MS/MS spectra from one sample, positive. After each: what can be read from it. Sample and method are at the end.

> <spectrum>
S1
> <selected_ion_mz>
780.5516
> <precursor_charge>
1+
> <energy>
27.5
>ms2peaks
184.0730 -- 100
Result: C44H79NO8P+; most likely C44H78NO8P as [M+H]+. No structure assigned. Likely class: Glycerophospholipids. tR 13.8 min.

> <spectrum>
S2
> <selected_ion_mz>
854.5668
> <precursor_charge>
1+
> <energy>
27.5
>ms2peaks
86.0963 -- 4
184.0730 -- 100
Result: [M+H]+ of PC 42:10, C50H80NO8P. tR 13.9 min.
Peak formulas, by exact mass: m/z 86.0963 C5H12N+

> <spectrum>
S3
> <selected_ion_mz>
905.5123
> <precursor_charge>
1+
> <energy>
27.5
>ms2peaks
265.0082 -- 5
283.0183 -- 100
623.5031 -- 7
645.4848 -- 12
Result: [M+Na]+ of PI 38:6, C47H79O13P. tR 13.9 min.
Peak formulas, by exact mass: m/z 265.0082 C6H11NaO8P+; m/z 283.0183 C6H13NaO9P+

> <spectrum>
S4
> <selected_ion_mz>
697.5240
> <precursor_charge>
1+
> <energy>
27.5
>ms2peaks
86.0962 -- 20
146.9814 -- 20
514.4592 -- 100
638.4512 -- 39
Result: [M+Na]+ of SM 32:1;O2, C37H75N2O6P. tR 13.8 min.
Peak formulas, by exact mass: m/z 86.0962 C5H12N+; m/z 146.9814 C2H5NaO4P+; m/z 638.4512 C34H66NNaO6P+ (C3H9N lost)

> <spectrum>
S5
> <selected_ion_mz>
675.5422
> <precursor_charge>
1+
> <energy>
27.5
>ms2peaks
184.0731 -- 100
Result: C37H76N2O6P+; most likely C37H75N2O6P as [M+H]+. No structure assigned. tR 13.7 min.

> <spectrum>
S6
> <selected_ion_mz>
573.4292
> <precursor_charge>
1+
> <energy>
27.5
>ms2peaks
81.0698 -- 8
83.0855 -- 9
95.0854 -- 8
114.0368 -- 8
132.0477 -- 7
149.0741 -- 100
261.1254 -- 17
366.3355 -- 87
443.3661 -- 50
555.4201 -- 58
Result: C31H61N2O5S+; most likely C31H60N2O5S as [M+H]+. No structure assigned. Likely class: Fatty Acyls. tR 13.4 min.
Peak formulas, by exact mass: m/z 81.0698 C6H9+; m/z 83.0855 C6H11+; m/z 95.0854 C7H11+; m/z 114.0368 C5H8NS+; m/z 132.0477 C5H10NOS+; m/z 149.0741 C5H13N2OS+; m/z 261.1254 C11H21N2O3S+; m/z 366.3355 C23H44NO2+; m/z 443.3661 C25H51N2O2S+ (C6H10O3 lost); m/z 555.4201 C31H59N2O4S+ (H2O lost)
Structure candidates for C31H60N2O5S [M+H]+, most likely first: CCCCCCCCCCCCCCCCCCCC(=O)SCCNC(=O)CCNC(=O)C(O)C(C)(C)CO (in silico) (0.21); not listed (0.79)

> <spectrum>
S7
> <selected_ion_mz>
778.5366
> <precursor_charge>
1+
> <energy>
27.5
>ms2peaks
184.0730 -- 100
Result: C44H77NO8P+; most likely C44H76NO8P as [M+H]+. No structure assigned. Likely class: Glycerophospholipids. tR 13.5 min.

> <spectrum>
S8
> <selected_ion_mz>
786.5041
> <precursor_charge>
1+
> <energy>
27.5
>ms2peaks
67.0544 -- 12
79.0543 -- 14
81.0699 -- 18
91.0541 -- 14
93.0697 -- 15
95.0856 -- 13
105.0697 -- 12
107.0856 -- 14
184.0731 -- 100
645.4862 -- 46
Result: Composition C45H73NO8P+; not identified further. Likely class: Glycerophospholipids. tR 13.6 min.
Peak formulas, by exact mass: m/z 67.0544 C5H7+; m/z 79.0543 C6H7+; m/z 81.0699 C6H9+; m/z 91.0541 C7H7+; m/z 93.0697 C7H9+; m/z 95.0856 C7H11+; m/z 105.0697 C8H9+; m/z 107.0856 C8H11+; m/z 645.4862 C43H65O4+ (C2H8NO4P lost)

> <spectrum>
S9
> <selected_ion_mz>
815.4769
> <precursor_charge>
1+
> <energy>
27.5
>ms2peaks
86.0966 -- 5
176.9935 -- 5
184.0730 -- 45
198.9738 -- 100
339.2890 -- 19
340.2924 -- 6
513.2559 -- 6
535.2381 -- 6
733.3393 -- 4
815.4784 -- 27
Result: No confident match or formula. tR 13.8 min.

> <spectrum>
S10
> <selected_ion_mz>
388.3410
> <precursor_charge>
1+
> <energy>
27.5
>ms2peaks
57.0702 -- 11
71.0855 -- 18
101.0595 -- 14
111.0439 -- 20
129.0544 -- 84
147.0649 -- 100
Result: Composition C22H46NO4+; not identified further. Likely class: Fatty Acyls. tR 13.8 min.
Peak formulas, by exact mass: m/z 57.0702 C4H9+; m/z 71.0855 C5H11+; m/z 101.0595 C5H9O2+; m/z 111.0439 C6H7O2+; m/z 129.0544 C6H9O3+; m/z 147.0649 C6H11O4+

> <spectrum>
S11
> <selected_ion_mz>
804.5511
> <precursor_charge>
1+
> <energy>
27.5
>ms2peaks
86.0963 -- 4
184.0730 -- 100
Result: [M+H]+ of PC 38:7, C46H78NO8P. tR 13.5 min.
Peak formulas, by exact mass: m/z 86.0963 C5H12N+

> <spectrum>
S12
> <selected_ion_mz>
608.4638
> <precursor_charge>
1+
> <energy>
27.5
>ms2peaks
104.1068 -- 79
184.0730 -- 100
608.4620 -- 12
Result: Level 3: LPC 24:0 | C32H66NO7P | [M+H]+. tR 13.5 min.
Peak formulas, by exact mass: m/z 104.1068 C5H14NO+; m/z 608.4620 C32H67NO7P+ precursor

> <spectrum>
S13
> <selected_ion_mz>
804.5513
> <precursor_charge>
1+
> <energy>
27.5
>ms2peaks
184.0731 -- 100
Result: [M+H]+ of PC 38:7, C46H78NO8P. tR 13.7 min.

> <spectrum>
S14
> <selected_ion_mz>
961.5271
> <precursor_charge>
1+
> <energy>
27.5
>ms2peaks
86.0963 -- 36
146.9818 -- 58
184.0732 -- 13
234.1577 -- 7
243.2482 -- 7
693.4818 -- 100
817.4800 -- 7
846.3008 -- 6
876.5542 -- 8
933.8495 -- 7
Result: Unknown. tR 13.8 min.

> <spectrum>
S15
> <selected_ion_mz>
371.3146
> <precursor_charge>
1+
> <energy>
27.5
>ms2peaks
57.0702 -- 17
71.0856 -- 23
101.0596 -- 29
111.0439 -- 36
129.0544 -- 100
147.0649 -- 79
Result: C22H42O4, seen as [M+H]+. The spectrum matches Di(2-ethylhexyl) adipate, CCCCC(CC)COC(=O)CCCCC(=O)OCC(CC)CCCC (MSI level 2). (Lipids and lipid-like molecules > Fatty Acyls). tR 13.7 min.
Peak formulas, by exact mass: m/z 57.0702 C4H9+ from *CCCC; m/z 71.0856 C5H11+; m/z 101.0596 C5H9O2+; m/z 111.0439 C6H7O2+; m/z 129.0544 C6H9O3+; m/z 147.0649 C6H11O4+

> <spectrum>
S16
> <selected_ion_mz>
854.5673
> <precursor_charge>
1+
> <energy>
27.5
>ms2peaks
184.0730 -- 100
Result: [M+H]+ of PC 42:10, C50H80NO8P. tR 13.5 min.

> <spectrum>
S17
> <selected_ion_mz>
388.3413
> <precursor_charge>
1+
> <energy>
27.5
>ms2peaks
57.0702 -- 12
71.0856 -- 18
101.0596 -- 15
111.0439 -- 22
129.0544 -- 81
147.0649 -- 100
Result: Composition C22H46NO4+; not identified further. Likely class: Fatty Acyls. tR 13.4 min.
Peak formulas, by exact mass: m/z 57.0702 C4H9+; m/z 71.0856 C5H11+; m/z 101.0596 C5H9O2+; m/z 111.0439 C6H7O2+; m/z 129.0544 C6H9O3+; m/z 147.0649 C6H11O4+

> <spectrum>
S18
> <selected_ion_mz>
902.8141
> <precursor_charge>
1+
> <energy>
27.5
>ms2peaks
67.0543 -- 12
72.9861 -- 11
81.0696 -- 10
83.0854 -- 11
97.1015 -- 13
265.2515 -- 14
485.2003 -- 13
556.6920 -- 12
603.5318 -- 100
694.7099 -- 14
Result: triacylglycerol; TG 54:3; C57H104O6; [M+NH4]+. tR 13.5 min.
Peak formulas, by exact mass: m/z 67.0543 C5H7+; m/z 81.0696 C6H9+; m/z 83.0854 C6H11+; m/z 97.1015 C7H13+; m/z 265.2515 C18H33O+; m/z 603.5318 C39H71O4+

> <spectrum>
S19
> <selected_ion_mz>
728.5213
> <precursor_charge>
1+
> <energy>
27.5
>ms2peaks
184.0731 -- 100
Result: [M+H]+ of PC 32:3, C40H74NO8P (rule-based lipid annotation). tR 13.6 min.

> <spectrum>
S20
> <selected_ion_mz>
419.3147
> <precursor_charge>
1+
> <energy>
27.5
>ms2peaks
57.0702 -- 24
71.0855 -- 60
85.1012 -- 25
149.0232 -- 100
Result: Ion C26H43O4+; neutral C26H42O4, RDBE 6; structure open. tR 13.4 min.
Peak formulas, by exact mass: m/z 57.0702 C4H9+; m/z 71.0855 C5H11+; m/z 85.1012 C6H13+; m/z 149.0232 C8H5O3+

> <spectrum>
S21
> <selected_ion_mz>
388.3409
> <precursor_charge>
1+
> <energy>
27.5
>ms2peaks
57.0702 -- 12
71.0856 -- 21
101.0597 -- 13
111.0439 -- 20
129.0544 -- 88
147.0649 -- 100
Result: Composition C22H46NO4+; not identified further. Likely class: Fatty Acyls. tR 13.6 min.
Peak formulas, by exact mass: m/z 57.0702 C4H9+; m/z 71.0856 C5H11+; m/z 101.0597 C5H9O2+; m/z 111.0439 C6H7O2+; m/z 129.0544 C6H9O3+; m/z 147.0649 C6H11O4+

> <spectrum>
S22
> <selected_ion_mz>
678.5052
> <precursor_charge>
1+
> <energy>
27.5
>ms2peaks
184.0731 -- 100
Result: C36H73NO8P+; most likely C36H72NO8P as [M+H]+. No structure assigned. Likely class: Glycerophospholipids. tR 13.7 min.

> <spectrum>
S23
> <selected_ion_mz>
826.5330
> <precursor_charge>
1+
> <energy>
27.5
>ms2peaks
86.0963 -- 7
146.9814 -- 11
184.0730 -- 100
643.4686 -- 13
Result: Composition C46H78NNaO8P+; not identified further. Likely class: Glycerophospholipids. This ion alone may not settle the call. tR 13.5 min.
Peak formulas, by exact mass: m/z 86.0963 C5H12N+; m/z 146.9814 C2H5NaO4P+

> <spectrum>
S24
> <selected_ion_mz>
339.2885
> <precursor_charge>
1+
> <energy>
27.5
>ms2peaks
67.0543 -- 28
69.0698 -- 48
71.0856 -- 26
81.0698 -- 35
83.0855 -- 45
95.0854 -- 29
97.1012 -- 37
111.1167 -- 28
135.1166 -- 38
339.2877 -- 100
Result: Composition C21H39O3+; not identified further. Likely class: Glycerolipids. tR 13.6 min.
Peak formulas, by exact mass: m/z 67.0543 C5H7+; m/z 69.0698 C5H9+; m/z 71.0856 C5H11+; m/z 81.0698 C6H9+; m/z 83.0855 C6H11+; m/z 95.0854 C7H11+; m/z 97.1012 C7H13+; m/z 111.1167 C8H15+; m/z 135.1166 C10H15+; m/z 339.2877 C21H39O3+ precursor

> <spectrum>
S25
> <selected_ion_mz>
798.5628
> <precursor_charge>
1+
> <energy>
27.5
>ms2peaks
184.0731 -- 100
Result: [M+H]+ of PC 36:4;O, C44H80NO9P. tR 13.8 min.

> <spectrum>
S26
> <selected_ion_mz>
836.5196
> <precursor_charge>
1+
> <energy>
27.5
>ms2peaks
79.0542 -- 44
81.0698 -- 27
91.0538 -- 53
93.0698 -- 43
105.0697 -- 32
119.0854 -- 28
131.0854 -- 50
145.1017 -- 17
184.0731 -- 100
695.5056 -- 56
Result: Formula only (level 4): ion C49H75NO8P+; adduct uncertain. tR 13.7 min.
Peak formulas, by exact mass: m/z 79.0542 C6H7+; m/z 81.0698 C6H9+; m/z 91.0538 C7H7+; m/z 93.0698 C7H9+; m/z 105.0697 C8H9+; m/z 119.0854 C9H11+; m/z 131.0854 C10H11+; m/z 145.1017 C11H13+; m/z 695.5056 C47H67O4+ (C2H8NO4P lost)

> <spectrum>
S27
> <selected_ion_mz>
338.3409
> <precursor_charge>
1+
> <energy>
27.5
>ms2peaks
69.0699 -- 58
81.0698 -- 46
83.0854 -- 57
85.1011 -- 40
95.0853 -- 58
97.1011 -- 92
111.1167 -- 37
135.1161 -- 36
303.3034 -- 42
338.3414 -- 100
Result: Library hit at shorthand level: FA 22:1 amide | C22H43NO | [M+H]+. Compound class: fatty acid amide. tR 13.8 min.
Peak formulas, by exact mass: m/z 69.0699 C5H9+; m/z 81.0698 C6H9+; m/z 83.0854 C6H11+; m/z 85.1011 C6H13+; m/z 95.0853 C7H11+; m/z 97.1011 C7H13+; m/z 111.1167 C8H15+; m/z 135.1161 C10H15+; m/z 303.3034 C22H39+ (H2O + NH3 lost); m/z 338.3414 C22H44NO+ precursor

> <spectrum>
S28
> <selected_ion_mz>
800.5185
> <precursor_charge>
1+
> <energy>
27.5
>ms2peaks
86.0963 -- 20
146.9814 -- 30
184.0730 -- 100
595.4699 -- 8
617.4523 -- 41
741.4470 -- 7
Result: Composition C44H76NNaO8P+; not identified further. Likely class: Glycerophospholipids. tR 13.4 min.
Peak formulas, by exact mass: m/z 86.0963 C5H12N+; m/z 146.9814 C2H5NaO4P+; m/z 741.4470 C41H67NaO8P+ (C3H9N lost)

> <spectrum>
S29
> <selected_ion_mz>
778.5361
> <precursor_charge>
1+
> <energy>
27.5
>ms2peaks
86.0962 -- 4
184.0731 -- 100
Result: C44H77NO8P+; most likely C44H76NO8P as [M+H]+. No structure assigned. Likely class: Glycerophospholipids. tR 13.8 min.
Peak formulas, by exact mass: m/z 86.0962 C5H12N+

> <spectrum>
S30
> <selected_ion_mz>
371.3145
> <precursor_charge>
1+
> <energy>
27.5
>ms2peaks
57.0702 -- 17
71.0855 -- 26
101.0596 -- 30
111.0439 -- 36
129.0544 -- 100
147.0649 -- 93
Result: [M+H]+, C22H42O4, CCCCC(CC)COC(=O)CCCCC(=O)OCC(CC)CCCC, Di(2-ethylhexyl) adipate [level 2]. Compound class: Fatty Acyls. tR 13.6 min.
Peak formulas, by exact mass: m/z 57.0702 C4H9+ from *CCCC; m/z 71.0855 C5H11+; m/z 101.0596 C5H9O2+; m/z 111.0439 C6H7O2+; m/z 129.0544 C6H9O3+; m/z 147.0649 C6H11O4+

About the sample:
Mass spectrometer: Thermo Q Exactive Orbitrap
Study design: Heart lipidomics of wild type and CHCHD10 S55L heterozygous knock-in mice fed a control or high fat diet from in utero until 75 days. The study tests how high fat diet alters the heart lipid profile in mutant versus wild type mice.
Sample: method: positive mode; run type: pooled QC; genotype: WT; material: Heart; sample source: Heart
Data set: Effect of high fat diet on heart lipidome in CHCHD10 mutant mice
